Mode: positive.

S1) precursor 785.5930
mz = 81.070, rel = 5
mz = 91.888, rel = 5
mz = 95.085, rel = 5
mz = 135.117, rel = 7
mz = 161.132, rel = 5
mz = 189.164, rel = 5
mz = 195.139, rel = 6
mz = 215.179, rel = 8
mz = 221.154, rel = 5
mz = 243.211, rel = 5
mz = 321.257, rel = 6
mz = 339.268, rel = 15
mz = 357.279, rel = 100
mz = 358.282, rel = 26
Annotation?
The ion is C48H81O8+. Retention time: 4.9 min.
Annotated peaks: m/z 357.279 C24H37O2+; m/z 339.268 C24H35O+; m/z 321.257 C24H33+; m/z 243.211 C18H27+; m/z 221.154 C14H21O2+; m/z 215.179 C16H23+; m/z 195.139 C12H19O2+; m/z 189.164 C14H21+; m/z 161.132 C12H17+; m/z 135.117 C10H15+; m/z 95.085 C7H11+; m/z 81.070 C6H9+
Candidates for C24H40O4 [2M+H]+, with the chance of each: Deoxycholic acid, CC(CCC(=O)O)C1CCC2C3CCC4CC(O)CCC4(C)C3CC(O)C12C (0.30); ChenoDeoxyCholic acid, CC(CCC(=O)O)C1CCC2C3C(O)CC4CC(O)CCC4(C)C3CCC12C (0.13); Hyodeoxycholic acid, CC(CCC(=O)O)C1CCC2C3CC(O)C4CC(O)CCC4(C)C3CCC12C (0.05); CC(CCC(=O)O)C1CCC2C3CCC4CC(O)CCC4(C)C3C(O)CC12C (0.04); 1beta,3alpha-Dihydroxy-5beta-cholan-24-oic Acid, CC(CCC(=O)O)C1CCC2C3CCC4CC(O)CC(O)C4(C)C3CCC12C (0.03); none of these (0.45)

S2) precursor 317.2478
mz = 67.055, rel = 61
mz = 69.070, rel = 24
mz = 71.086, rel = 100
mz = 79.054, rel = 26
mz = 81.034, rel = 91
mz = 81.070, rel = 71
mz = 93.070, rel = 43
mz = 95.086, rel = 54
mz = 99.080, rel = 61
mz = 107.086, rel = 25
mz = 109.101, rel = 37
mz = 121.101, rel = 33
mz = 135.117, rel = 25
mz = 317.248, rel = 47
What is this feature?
The ion is C21H33O2+. Retention time: 5.1 min.
Annotated peaks: m/z 317.248 C21H33O2+ (precursor); m/z 135.117 C10H15+; m/z 121.101 C9H13+; m/z 109.101 C8H13+; m/z 107.086 C8H11+; m/z 99.080 C6H11O+; m/z 95.086 C7H11+; m/z 93.070 C7H9+; m/z 81.070 C6H9+; m/z 81.034 C5H5O+; m/z 79.054 C6H7+; m/z 71.086 C5H11+; m/z 69.070 C5H9+; m/z 67.055 C5H7+
Candidates for C21H32O2 [M+H]+, with the chance of each: CCCCCC(=O)C=CC=CCCCCCCCc1ccco1 (in silico) (0.11); none of these (0.89)

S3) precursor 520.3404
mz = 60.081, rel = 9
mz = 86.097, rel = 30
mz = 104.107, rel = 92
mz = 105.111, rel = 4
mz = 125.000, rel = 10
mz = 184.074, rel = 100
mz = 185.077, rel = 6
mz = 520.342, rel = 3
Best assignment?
Level 3: LPC 18:2 | C26H50NO7P | [M+H]+. Retention time: 5.1 min.
Annotated peaks: m/z 520.342 C26H51NO7P+ (precursor); m/z 184.074 C5H15NO4P+; m/z 125.000 C2H6O4P+; m/z 104.107 C5H14NO+; m/z 86.097 C5H12N+; m/z 60.081 C3H10N+

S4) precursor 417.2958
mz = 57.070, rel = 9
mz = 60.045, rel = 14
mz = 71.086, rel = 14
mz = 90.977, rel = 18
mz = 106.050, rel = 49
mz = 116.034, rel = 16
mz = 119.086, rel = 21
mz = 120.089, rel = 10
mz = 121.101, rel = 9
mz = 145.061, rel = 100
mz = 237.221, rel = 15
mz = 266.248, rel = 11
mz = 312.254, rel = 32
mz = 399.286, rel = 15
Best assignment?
C21H41N2O6+; most likely C21H40N2O6 as [M+H]+. No structure assigned. Class: Carboxylic acids and derivatives. Retention time: 5.1 min.
Annotated peaks: m/z 399.286 C21H39N2O5+ (H2O lost); m/z 312.254 C18H34NO3+; m/z 266.248 C17H32NO+; m/z 237.221 C16H29O+; m/z 145.061 C5H9N2O3+; m/z 121.101 C9H13+; m/z 119.086 C9H11+; m/z 116.034 C4H6NO3+; m/z 106.050 C3H8NO3+; m/z 71.086 C5H11+; m/z 60.045 C2H6NO+; m/z 57.070 C4H9+
Candidates for C21H40N2O6 [M+H]+, with the chance of each: CCCCCCCCCCCCCC(O)CC(=O)NCC(=O)NC(CO)C(=O)O (in silico) (0.15); CC(C)CCCCCCCCCCC(O)CC(=O)NCC(=O)NC(CO)C(=O)O (in silico) (0.06); none of these (0.79)

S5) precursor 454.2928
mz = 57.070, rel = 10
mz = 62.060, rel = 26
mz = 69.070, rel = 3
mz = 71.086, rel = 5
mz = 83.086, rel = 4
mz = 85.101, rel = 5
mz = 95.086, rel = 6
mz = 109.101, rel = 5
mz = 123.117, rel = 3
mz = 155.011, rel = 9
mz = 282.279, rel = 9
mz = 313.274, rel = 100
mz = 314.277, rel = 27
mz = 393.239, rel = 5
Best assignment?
Fragments are those of a lysophosphatidylethanolamine. Mass fits LPE 16:0, C21H44NO7P, as [M+H]+. Retention time: 5.2 min.
Annotated peaks: m/z 393.239 C19H38O6P+ (C2H7NO lost); m/z 313.274 C19H37O3+; m/z 282.279 C18H36NO+; m/z 155.011 C3H8O5P+; m/z 109.101 C8H13+; m/z 95.086 C7H11+; m/z 85.101 C6H13+; m/z 71.086 C5H11+; m/z 62.060 C2H8NO+; m/z 57.070 C4H9+

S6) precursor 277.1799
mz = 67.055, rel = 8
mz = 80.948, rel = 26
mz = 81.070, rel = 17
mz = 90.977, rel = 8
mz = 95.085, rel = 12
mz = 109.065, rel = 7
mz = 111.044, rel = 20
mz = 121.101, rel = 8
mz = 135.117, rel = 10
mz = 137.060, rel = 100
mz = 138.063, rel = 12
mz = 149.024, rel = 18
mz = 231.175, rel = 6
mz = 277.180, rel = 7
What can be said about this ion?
The ion is C17H25O3+. Retention time: 5.3 min.
Annotated peaks: m/z 277.180 C17H25O3+ (precursor); m/z 231.175 C16H23O+ (CH2O2 lost); m/z 149.024 C8H5O3+; m/z 137.060 C8H9O2+; m/z 135.117 C10H15+; m/z 121.101 C9H13+; m/z 111.044 C6H7O2+; m/z 109.065 C7H9O+; m/z 95.085 C7H11+; m/z 81.070 C6H9+; m/z 67.055 C5H7+
Candidates for C17H24O3 [M+H]+, with the chance of each: shogaol, CCCCCC=CC(=O)CCc1ccc(O)c(OC)c1 (0.17); none of these (0.83)

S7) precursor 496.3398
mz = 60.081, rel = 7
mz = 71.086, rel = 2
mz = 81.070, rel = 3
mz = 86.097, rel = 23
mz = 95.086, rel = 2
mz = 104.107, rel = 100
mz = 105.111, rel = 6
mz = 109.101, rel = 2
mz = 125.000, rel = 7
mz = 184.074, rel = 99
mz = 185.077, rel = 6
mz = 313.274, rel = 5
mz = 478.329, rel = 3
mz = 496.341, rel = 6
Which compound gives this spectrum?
[M+H]+ of LPC 16:0, C24H50NO7P (rule-based lipid annotation). The spectrum gives chain length, not branching or attachment site. Retention time: 5.3 min.
Annotated peaks: m/z 496.341 C24H51NO7P+ (precursor); m/z 313.274 C19H37O3+; m/z 184.074 C5H15NO4P+; m/z 125.000 C2H6O4P+; m/z 104.107 C5H14NO+; m/z 86.097 C5H12N+; m/z 60.081 C3H10N+

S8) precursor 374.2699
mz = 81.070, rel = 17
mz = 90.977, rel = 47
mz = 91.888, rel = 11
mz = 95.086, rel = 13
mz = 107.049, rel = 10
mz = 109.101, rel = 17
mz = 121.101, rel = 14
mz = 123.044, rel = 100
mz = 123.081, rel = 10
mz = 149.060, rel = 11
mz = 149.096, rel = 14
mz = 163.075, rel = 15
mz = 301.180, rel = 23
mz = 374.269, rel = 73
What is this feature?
The ion is C23H36NO3+. Retention time: 5.3 min.
Annotated peaks: m/z 374.269 C23H36NO3+ (precursor); m/z 301.180 C19H25O3+ (C4H11N lost); m/z 163.075 C10H11O2+; m/z 149.096 C10H13O+; m/z 149.060 C9H9O2+; m/z 123.081 C8H11O+; m/z 123.044 C7H7O2+; m/z 121.101 C9H13+; m/z 109.101 C8H13+; m/z 107.049 C7H7O+; m/z 95.086 C7H11+; m/z 81.070 C6H9+

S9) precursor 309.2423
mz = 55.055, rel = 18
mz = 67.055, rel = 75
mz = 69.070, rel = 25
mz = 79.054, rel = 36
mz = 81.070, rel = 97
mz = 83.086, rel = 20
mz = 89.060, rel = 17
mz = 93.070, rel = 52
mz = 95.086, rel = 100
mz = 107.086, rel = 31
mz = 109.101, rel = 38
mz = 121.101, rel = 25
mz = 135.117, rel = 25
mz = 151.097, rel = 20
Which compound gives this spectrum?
The ion is C19H33O3+. Retention time: 5.4 min.
Annotated peaks: m/z 135.117 C10H15+; m/z 121.101 C9H13+; m/z 109.101 C8H13+; m/z 107.086 C8H11+; m/z 95.086 C7H11+; m/z 93.070 C7H9+; m/z 83.086 C6H11+; m/z 81.070 C6H9+; m/z 79.054 C6H7+; m/z 69.070 C5H9+; m/z 67.055 C5H7+; m/z 55.055 C4H7+
Candidates for C19H34O4 [M+H-H2O]+, with the chance of each: Avocadyne Acetate, C#CCCCCCCCCCCCC(O)CC(O)COC(C)=O (0.11); none of these (0.89)

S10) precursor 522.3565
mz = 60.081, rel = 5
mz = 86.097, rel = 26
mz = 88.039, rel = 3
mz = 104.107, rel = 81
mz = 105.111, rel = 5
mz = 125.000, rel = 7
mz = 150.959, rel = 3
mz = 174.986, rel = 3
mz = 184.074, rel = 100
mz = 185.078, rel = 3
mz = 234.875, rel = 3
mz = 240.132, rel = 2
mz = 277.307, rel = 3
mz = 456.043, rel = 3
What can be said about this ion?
Fragments are those of a lysophosphatidylcholine. Mass fits LPC 18:1, C26H52NO7P, as [M+H]+. Retention time: 5.4 min.
Annotated peaks: m/z 184.074 C5H15NO4P+; m/z 125.000 C2H6O4P+; m/z 104.107 C5H14NO+; m/z 86.097 C5H12N+; m/z 60.081 C3H10N+

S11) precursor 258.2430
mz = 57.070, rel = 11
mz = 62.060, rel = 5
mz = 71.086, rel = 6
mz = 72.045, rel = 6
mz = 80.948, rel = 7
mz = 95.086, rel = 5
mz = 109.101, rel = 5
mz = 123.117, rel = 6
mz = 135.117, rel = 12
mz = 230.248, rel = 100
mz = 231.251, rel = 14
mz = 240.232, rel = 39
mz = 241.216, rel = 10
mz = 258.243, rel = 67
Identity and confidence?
C15H32NO2+; most likely C15H31NO2 as [M+H]+. No structure assigned. Retention time: 5.5 min.
Annotated peaks: m/z 258.243 C15H32NO2+ (precursor); m/z 241.216 C15H29O2+ (NH3 lost); m/z 240.232 C15H30NO+ (H2O lost); m/z 230.248 C14H32NO+ (CO lost); m/z 135.117 C10H15+; m/z 123.117 C9H15+; m/z 109.101 C8H13+; m/z 95.086 C7H11+; m/z 72.045 C3H6NO+; m/z 71.086 C5H11+; m/z 62.060 C2H8NO+; m/z 57.070 C4H9+
Candidates for C15H31NO2 [M+H]+, with the chance of each: CCCCCCCCCCCCN(C=O)CCO (in silico) (0.20); none of these (0.80)

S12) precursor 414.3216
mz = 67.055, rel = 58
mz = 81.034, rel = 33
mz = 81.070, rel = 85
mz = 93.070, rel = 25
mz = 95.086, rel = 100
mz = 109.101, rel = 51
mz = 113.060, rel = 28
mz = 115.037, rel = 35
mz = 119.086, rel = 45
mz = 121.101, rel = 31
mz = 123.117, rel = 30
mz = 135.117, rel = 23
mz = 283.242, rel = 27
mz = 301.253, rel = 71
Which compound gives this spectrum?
C23H44NO5+; most likely C23H40O5 as [M+NH4]+. No structure assigned. Retention time: 5.5 min.
Annotated peaks: m/z 301.253 C21H33O+; m/z 283.242 C21H31+; m/z 135.117 C10H15+; m/z 123.117 C9H15+; m/z 121.101 C9H13+; m/z 119.086 C9H11+; m/z 113.060 C6H9O2+; m/z 109.101 C8H13+; m/z 95.086 C7H11+; m/z 93.070 C7H9+; m/z 81.070 C6H9+; m/z 81.034 C5H5O+; m/z 67.055 C5H7+

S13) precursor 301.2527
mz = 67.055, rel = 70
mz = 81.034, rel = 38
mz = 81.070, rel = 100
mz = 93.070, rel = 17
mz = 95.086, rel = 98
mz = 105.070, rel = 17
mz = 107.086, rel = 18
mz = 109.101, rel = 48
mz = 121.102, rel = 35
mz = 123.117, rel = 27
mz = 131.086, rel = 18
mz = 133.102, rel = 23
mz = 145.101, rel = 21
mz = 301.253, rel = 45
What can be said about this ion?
The ion is C21H33O+. May be an in-source fragment of S12. Retention time: 5.5 min.
Annotated peaks: m/z 301.253 C21H33O+ (precursor); m/z 145.101 C11H13+; m/z 133.102 C10H13+; m/z 131.086 C10H11+; m/z 123.117 C9H15+; m/z 121.102 C9H13+; m/z 109.101 C8H13+; m/z 107.086 C8H11+; m/z 105.070 C8H9+; m/z 95.086 C7H11+; m/z 93.070 C7H9+; m/z 81.070 C6H9+; m/z 81.034 C5H5O+; m/z 67.055 C5H7+

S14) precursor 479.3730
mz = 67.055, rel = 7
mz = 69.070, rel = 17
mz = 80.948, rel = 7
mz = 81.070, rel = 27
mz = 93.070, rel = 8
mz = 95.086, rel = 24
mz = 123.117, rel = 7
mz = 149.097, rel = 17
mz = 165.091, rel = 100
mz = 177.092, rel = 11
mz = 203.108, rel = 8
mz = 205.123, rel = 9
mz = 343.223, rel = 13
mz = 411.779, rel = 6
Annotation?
C29H51O5+; most likely C29H50O5 as [M+H]+. No structure assigned. Class: Prenol lipids. Retention time: 5.5 min.
Annotated peaks: m/z 205.123 C13H17O2+; m/z 203.108 C13H15O2+; m/z 177.092 C11H13O2+; m/z 165.091 C10H13O2+; m/z 149.097 C10H13O+; m/z 123.117 C9H15+; m/z 95.086 C7H11+; m/z 93.070 C7H9+; m/z 81.070 C6H9+; m/z 69.070 C5H9+; m/z 67.055 C5H7+
Candidates for C29H50O5 [M+H]+, with the chance of each: Cc1c(C)c2c(c(C)c1O)CCC(C)(CCCC(C)CCCC(C)(O)CCC(O)C(C)(C)O)O2 (0.30); Cc1c(C)c2c(c(C)c1O)CCC(C)(CCCC(CO)CCCC(CO)CCCC(C)CO)O2 (0.12); CCC(O)C(O)CCC(C)(O)CCCC(C)CCCC1(C)CCc2c(C)c(O)c(C)c(C)c2O1 (0.06); none of these (0.52)

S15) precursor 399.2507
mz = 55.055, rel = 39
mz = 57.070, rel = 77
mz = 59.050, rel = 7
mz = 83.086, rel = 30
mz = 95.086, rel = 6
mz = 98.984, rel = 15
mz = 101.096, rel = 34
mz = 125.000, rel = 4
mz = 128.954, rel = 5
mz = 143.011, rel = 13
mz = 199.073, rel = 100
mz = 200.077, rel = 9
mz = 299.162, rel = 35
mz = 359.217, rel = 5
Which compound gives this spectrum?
[M+H]+ of C18H39O7P: Tri(butoxyethyl)phosphate, CCCCOCCOP(=O)(OCCOCCCC)OCCOCCCC. Class: Organic phosphoric acids and derivatives. Retention time: 5.6 min.
Annotated peaks: m/z 299.162 C12H28O6P+; m/z 199.073 C6H16O5P+; m/z 143.011 C2H8O5P+; m/z 125.000 C2H6O4P+; m/z 101.096 C6H13O+; m/z 98.984 H4O4P+; m/z 95.086 C7H11+; m/z 83.086 C6H11+; m/z 59.050 C3H7O+; m/z 57.070 C4H9+; m/z 55.055 C4H7+
Candidates for C18H39O7P [M+H]+, with the chance of each: Tri(butoxyethyl)phosphate, CCCCOCCOP(=O)(OCCOCCCC)OCCOCCCC (0.95); none of these (0.05)

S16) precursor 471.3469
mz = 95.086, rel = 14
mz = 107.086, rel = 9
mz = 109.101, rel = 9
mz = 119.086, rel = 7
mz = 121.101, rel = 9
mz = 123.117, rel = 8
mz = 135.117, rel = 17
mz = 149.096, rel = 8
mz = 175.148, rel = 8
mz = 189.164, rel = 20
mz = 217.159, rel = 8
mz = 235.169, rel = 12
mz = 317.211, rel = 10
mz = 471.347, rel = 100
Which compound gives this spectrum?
enoxolone, C30H46O4, [M+H]+, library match (level 2). SMILES CC12CCC3(C)CCC(C)(C(=O)O)CC3C1=CC(=O)C1C3(C)CCC(O)C(C)(C)C3CCC12C The isomer CC1(C(=O)O)CCC2(C)CCC3(C)C(=C2C1)CC(=O)C1C2(C)CCC(O)C(C)(C)C2CCC13C fits about as well. (Lipids and lipid-like molecules > Prenol lipids). Retention time: 5.6 min.
Annotated peaks: m/z 471.347 C30H47O4+ (precursor); m/z 317.211 C20H29O3+; m/z 235.169 C15H23O2+; m/z 217.159 C15H21O+; m/z 189.164 C14H21+; m/z 175.148 C13H19+; m/z 149.096 C10H13O+; m/z 135.117 C10H15+; m/z 123.117 C9H15+; m/z 121.101 C9H13+; m/z 119.086 C9H11+; m/z 109.101 C8H13+; m/z 107.086 C8H11+; m/z 95.086 C7H11+

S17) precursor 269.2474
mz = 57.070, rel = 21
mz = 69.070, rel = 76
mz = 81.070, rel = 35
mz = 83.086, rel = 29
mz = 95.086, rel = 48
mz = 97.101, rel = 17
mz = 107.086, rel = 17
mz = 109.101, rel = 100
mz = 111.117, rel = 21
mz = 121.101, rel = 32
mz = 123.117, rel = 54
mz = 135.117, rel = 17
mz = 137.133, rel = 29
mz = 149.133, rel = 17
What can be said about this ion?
C17H33O2+; most likely C17H32O2 as [M+H]+. No structure assigned. Retention time: 5.7 min.
Annotated peaks: m/z 137.133 C10H17+; m/z 135.117 C10H15+; m/z 123.117 C9H15+; m/z 121.101 C9H13+; m/z 111.117 C8H15+; m/z 109.101 C8H13+; m/z 107.086 C8H11+; m/z 97.101 C7H13+; m/z 95.086 C7H11+; m/z 83.086 C6H11+; m/z 81.070 C6H9+; m/z 69.070 C5H9+; m/z 57.070 C4H9+
Candidates for C17H32O2 [M+H]+, with the chance of each: CC(O)CC1C(C)(O)CCC2C(C)(C)CCCC21C (0.16); none of these (0.84)

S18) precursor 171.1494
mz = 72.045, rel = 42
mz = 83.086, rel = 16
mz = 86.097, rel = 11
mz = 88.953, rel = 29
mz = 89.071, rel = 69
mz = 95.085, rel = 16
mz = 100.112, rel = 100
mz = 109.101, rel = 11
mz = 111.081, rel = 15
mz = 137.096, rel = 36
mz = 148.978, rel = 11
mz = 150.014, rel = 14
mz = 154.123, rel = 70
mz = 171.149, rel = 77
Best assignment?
C9H19N2O+; most likely C9H18N2O as [M+H]+. No structure assigned. Retention time: 5.8 min.
Annotated peaks: m/z 171.149 C9H19N2O+ (precursor); m/z 154.123 C9H16NO+ (NH3 lost); m/z 111.081 C7H11O+ (C2H8N2 lost); m/z 109.101 C8H13+ (CH6N2O lost); m/z 100.112 C6H14N+ (C3H5NO lost); m/z 95.085 C7H11+ (C2H8N2O lost); m/z 89.071 C3H9N2O+ (C6H10 lost); m/z 86.097 C5H12N+ (C4H7NO lost); m/z 83.086 C6H11+ (C3H8N2O lost); m/z 72.045 C3H6NO+ (C6H13N lost)
Candidates for C9H18N2O [M+H]+, with the chance of each: 3-amino-N-cyclohexylpropanamide, NCCC(=O)NC1CCCCC1 (0.04); 1-Cyclohexyl-3-ethylurea, CCNC(=O)NC1CCCCC1 (0.04); 2-amino-N-cyclohexylpropanamide, CC(N)C(=O)NC1CCCCC1 (0.03); none of these (0.89)

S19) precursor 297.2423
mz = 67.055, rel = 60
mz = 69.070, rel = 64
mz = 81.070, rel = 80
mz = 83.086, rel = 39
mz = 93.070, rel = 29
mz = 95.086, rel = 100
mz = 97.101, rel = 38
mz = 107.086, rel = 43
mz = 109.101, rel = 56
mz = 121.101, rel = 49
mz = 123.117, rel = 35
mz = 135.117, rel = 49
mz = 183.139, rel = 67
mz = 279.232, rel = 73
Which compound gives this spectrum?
The ion is C18H33O3+. Retention time: 5.9 min.
Annotated peaks: m/z 279.232 C18H31O2+ (H2O lost); m/z 183.139 C11H19O2+; m/z 135.117 C10H15+; m/z 123.117 C9H15+; m/z 121.101 C9H13+; m/z 109.101 C8H13+; m/z 107.086 C8H11+; m/z 97.101 C7H13+; m/z 95.086 C7H11+; m/z 93.070 C7H9+; m/z 83.086 C6H11+; m/z 81.070 C6H9+; m/z 69.070 C5H9+; m/z 67.055 C5H7+

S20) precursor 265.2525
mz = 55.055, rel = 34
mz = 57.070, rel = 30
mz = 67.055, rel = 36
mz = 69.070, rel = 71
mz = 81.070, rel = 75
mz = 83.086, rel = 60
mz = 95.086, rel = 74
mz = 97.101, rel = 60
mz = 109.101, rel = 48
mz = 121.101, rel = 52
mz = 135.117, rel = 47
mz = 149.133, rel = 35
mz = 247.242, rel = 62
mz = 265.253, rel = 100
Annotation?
The ion is C18H33O+. Class: Fatty Acyls. Retention time: 5.9 min.
Annotated peaks: m/z 265.253 C18H33O+ (precursor); m/z 247.242 C18H31+ (H2O lost); m/z 149.133 C11H17+; m/z 135.117 C10H15+; m/z 121.101 C9H13+; m/z 109.101 C8H13+; m/z 97.101 C7H13+; m/z 95.086 C7H11+; m/z 83.086 C6H11+; m/z 81.070 C6H9+; m/z 69.070 C5H9+; m/z 67.055 C5H7+; m/z 57.070 C4H9+; m/z 55.055 C4H7+

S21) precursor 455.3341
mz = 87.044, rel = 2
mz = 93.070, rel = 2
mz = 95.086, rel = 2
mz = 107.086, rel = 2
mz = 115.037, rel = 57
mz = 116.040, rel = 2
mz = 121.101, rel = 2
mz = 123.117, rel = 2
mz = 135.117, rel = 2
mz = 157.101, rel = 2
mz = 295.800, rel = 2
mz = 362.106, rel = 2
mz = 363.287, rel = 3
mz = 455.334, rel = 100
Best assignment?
C24H48NaO6+; most likely C24H48O6 as [M+Na]+. No structure assigned. Retention time: 5.9 min.
Annotated peaks: m/z 455.334 C24H48NaO6+ (precursor); m/z 363.287 C21H40NaO3+ (C3H8O3 lost); m/z 115.037 C3H8NaO3+

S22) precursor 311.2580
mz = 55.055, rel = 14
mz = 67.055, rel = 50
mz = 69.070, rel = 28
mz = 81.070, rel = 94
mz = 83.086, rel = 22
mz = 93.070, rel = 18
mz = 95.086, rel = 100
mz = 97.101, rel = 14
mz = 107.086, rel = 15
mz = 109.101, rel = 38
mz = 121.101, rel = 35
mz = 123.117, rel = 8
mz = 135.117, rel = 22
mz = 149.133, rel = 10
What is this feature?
The ion is C19H35O3+. Class: Fatty Acyls. Retention time: 6.0 min.
Annotated peaks: m/z 149.133 C11H17+; m/z 135.117 C10H15+; m/z 123.117 C9H15+; m/z 121.101 C9H13+; m/z 109.101 C8H13+; m/z 107.086 C8H11+; m/z 97.101 C7H13+; m/z 95.086 C7H11+; m/z 93.070 C7H9+; m/z 83.086 C6H11+; m/z 81.070 C6H9+; m/z 69.070 C5H9+; m/z 67.055 C5H7+; m/z 55.055 C4H7+

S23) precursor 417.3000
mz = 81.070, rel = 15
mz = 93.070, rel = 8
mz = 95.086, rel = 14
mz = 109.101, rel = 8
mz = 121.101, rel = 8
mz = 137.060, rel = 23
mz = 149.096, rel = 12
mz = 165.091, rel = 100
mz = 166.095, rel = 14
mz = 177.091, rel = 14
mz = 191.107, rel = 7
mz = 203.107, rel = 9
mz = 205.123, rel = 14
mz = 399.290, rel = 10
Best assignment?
Ion formula probably C26H41O4+. Retention time: 6.0 min.
Annotated peaks: m/z 399.290 C26H39O3+ (H2O lost); m/z 205.123 C13H17O2+; m/z 203.107 C13H15O2+; m/z 191.107 C12H15O2+; m/z 177.091 C11H13O2+; m/z 165.091 C10H13O2+; m/z 149.096 C10H13O+; m/z 137.060 C8H9O2+; m/z 121.101 C9H13+; m/z 109.101 C8H13+; m/z 95.086 C7H11+; m/z 93.070 C7H9+; m/z 81.070 C6H9+

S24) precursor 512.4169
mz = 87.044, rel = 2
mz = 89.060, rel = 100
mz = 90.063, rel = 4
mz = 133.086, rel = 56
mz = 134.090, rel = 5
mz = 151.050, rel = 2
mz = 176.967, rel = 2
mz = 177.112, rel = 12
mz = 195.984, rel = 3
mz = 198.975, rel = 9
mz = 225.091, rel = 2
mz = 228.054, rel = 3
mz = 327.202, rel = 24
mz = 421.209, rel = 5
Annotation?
C26H58NO8+; most likely C26H54O8 as [M+NH4]+. No structure assigned. Class: Organooxygen compounds. Retention time: 6.0 min.
Annotated peaks: m/z 327.202 C14H31O8+; m/z 177.112 C8H17O4+; m/z 133.086 C6H13O3+; m/z 89.060 C4H9O2+
Candidates for C26H54O8 [M+NH4]+, with the chance of each: Dodecylheptaglycol, CCCCCCCCCCCCOCCOCCOCCOCCOCCOCCOCCO (0.30); CCCCCCCCCCC(C)OCCOCCOCCOCCOCCOCCOCCO (in silico) (0.05); none of these (0.65)

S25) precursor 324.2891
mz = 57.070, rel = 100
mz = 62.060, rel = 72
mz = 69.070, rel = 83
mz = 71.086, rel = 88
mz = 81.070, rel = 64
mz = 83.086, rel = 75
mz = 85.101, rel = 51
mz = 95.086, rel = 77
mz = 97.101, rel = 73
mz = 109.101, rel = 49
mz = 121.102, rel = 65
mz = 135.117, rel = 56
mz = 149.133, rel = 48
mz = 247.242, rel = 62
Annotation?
NAE 18:2, C20H37NO2, [M+H]+; N-acylethanolamine by its class-specific fragments. Retention time: 6.0 min.
Annotated peaks: m/z 247.242 C18H31+ (C2H7NO2 lost); m/z 149.133 C11H17+; m/z 135.117 C10H15+; m/z 121.102 C9H13+; m/z 109.101 C8H13+; m/z 97.101 C7H13+; m/z 95.086 C7H11+; m/z 85.101 C6H13+; m/z 83.086 C6H11+; m/z 81.070 C6H9+; m/z 71.086 C5H11+; m/z 69.070 C5H9+; m/z 62.060 C2H8NO+; m/z 57.070 C4H9+

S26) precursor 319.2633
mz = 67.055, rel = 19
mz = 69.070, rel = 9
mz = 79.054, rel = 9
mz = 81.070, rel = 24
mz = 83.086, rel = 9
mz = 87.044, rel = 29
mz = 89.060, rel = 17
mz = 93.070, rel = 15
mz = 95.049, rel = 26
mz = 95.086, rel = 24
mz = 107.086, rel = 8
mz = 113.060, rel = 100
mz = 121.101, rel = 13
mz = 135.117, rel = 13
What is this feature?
The ion is C21H35O2+. Retention time: 6.0 min.
Annotated peaks: m/z 135.117 C10H15+; m/z 121.101 C9H13+; m/z 113.060 C6H9O2+; m/z 107.086 C8H11+; m/z 95.086 C7H11+; m/z 95.049 C6H7O+; m/z 93.070 C7H9+; m/z 87.044 C4H7O2+; m/z 83.086 C6H11+; m/z 81.070 C6H9+; m/z 79.054 C6H7+; m/z 69.070 C5H9+; m/z 67.055 C5H7+

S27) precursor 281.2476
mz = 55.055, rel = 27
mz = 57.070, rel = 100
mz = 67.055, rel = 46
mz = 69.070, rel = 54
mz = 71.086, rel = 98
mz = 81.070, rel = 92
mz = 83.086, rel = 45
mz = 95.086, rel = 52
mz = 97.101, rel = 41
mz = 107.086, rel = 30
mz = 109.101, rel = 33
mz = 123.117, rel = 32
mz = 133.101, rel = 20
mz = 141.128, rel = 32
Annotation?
The ion is C18H33O2+. Class: Fatty Acyls. Retention time: 6.1 min.
Annotated peaks: m/z 141.128 C9H17O+; m/z 133.101 C10H13+; m/z 123.117 C9H15+; m/z 109.101 C8H13+; m/z 107.086 C8H11+; m/z 97.101 C7H13+; m/z 95.086 C7H11+; m/z 83.086 C6H11+; m/z 81.070 C6H9+; m/z 71.086 C5H11+; m/z 69.070 C5H9+; m/z 67.055 C5H7+; m/z 57.070 C4H9+; m/z 55.055 C4H7+

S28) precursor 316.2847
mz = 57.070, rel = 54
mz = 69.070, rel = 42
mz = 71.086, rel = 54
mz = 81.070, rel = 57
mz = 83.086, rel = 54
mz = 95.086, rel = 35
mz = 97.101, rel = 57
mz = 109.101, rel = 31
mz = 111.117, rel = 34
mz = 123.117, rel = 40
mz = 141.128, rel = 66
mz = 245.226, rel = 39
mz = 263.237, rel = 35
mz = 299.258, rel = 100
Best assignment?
Level 3: related to the [M+NH4]+ ion of Neodihydroprotolichesterinic acid, CC1C(=O)OC(CCCCCCCCCC(C)(C)C)C1C(=O)O, with -CO (-27.9949 Da). So [M+NH4]+ of C18H34O3. Treat the relationship as a lead only. Retention time: 6.1 min.
Annotated peaks: m/z 299.258 C18H35O3+ (NH3 lost); m/z 263.237 C18H31O+ (2 H2O + NH3 lost); m/z 245.226 C18H29+ (H9NO3 lost); m/z 123.117 C9H15+; m/z 111.117 C8H15+; m/z 109.101 C8H13+; m/z 97.101 C7H13+; m/z 95.086 C7H11+; m/z 83.086 C6H11+; m/z 81.070 C6H9+; m/z 71.086 C5H11+; m/z 69.070 C5H9+; m/z 57.070 C4H9+

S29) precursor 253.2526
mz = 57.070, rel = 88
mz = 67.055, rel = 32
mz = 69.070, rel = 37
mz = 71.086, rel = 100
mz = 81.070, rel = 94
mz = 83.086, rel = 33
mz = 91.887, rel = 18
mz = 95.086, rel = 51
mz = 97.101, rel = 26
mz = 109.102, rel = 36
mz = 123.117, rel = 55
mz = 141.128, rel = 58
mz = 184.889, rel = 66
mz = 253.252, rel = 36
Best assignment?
Ion formula probably C17H33O+. Retention time: 6.1 min.
Annotated peaks: m/z 253.252 C17H33O+ (precursor); m/z 141.128 C9H17O+; m/z 123.117 C9H15+; m/z 109.102 C8H13+; m/z 97.101 C7H13+; m/z 95.086 C7H11+; m/z 83.086 C6H11+; m/z 81.070 C6H9+; m/z 71.086 C5H11+; m/z 69.070 C5H9+; m/z 67.055 C5H7+; m/z 57.070 C4H9+

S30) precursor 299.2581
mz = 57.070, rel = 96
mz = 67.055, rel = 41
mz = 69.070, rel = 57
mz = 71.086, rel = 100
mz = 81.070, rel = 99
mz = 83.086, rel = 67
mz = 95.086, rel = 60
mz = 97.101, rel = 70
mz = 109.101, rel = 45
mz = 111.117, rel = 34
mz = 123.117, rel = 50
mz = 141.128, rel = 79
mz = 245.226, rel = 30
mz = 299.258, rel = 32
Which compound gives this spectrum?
The ion is C18H35O3+. Class: Fatty Acyls. Retention time: 6.2 min.
Annotated peaks: m/z 299.258 C18H35O3+ (precursor); m/z 245.226 C18H29+ (3 H2O lost); m/z 141.128 C9H17O+; m/z 123.117 C9H15+; m/z 111.117 C8H15+; m/z 109.101 C8H13+; m/z 97.101 C7H13+; m/z 95.086 C7H11+; m/z 83.086 C6H11+; m/z 81.070 C6H9+; m/z 71.086 C5H11+; m/z 69.070 C5H9+; m/z 67.055 C5H7+; m/z 57.070 C4H9+

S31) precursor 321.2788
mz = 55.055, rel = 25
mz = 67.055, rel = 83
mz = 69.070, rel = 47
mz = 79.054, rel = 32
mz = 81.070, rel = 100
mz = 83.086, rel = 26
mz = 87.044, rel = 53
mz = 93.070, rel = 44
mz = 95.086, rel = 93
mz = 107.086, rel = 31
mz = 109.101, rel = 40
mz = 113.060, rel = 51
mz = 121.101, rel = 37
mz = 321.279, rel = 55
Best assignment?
The ion is C21H37O2+. Retention time: 6.2 min.
Annotated peaks: m/z 321.279 C21H37O2+ (precursor); m/z 121.101 C9H13+; m/z 113.060 C6H9O2+; m/z 109.101 C8H13+; m/z 107.086 C8H11+; m/z 95.086 C7H11+; m/z 93.070 C7H9+; m/z 87.044 C4H7O2+; m/z 83.086 C6H11+; m/z 81.070 C6H9+; m/z 79.054 C6H7+; m/z 69.070 C5H9+; m/z 67.055 C5H7+; m/z 55.055 C4H7+

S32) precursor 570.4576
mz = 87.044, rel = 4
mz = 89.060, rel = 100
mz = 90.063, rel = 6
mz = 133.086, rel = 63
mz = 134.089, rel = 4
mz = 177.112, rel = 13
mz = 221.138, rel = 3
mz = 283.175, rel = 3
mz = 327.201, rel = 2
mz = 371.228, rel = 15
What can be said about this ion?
C29H64NO9+; most likely C29H60O9 as [M+NH4]+. No structure assigned. Class: Organooxygen compounds. Retention time: 6.2 min.
Annotated peaks: m/z 371.228 C16H35O9+; m/z 177.112 C8H17O4+; m/z 133.086 C6H13O3+; m/z 89.060 C4H9O2+
Candidates for C29H60O9 [M+NH4]+, with the chance of each: CCCCCCCCCCCC(C)OCCOCCOCCOCCOCCOCCOCCOCCO (0.26); CCCCCCCCCCCCCOCCOCCOCCOCCOCCOCCOCCOCCO (0.14); CCCCCCCCCCC(CC)OCCOCCOCCOCCOCCOCCOCCOCCO (in silico) (0.04); CCCCCCC(CCCCCC)OCCOCCOCCOCCOCCOCCOCCOCCO (in silico) (0.03); none of these (0.53)

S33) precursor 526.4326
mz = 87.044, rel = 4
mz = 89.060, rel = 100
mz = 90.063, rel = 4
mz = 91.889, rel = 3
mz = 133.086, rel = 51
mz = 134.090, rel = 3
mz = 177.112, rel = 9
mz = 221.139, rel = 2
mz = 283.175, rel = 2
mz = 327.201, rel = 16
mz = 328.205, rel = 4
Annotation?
C27H60NO8+; most likely C27H56O8 as [M+NH4]+. No structure assigned. Class: Organooxygen compounds. Retention time: 6.3 min.
Annotated peaks: m/z 327.201 C14H31O8+
Candidates for C27H56O8 [M+NH4]+, with the chance of each: CCCCCCCCCCCCCOCCOCCOCCOCCOCCOCCOCCO (0.19); CCCCCCCCCCCC(C)OCCOCCOCCOCCOCCOCCOCCO (in silico) (0.10); none of these (0.71)

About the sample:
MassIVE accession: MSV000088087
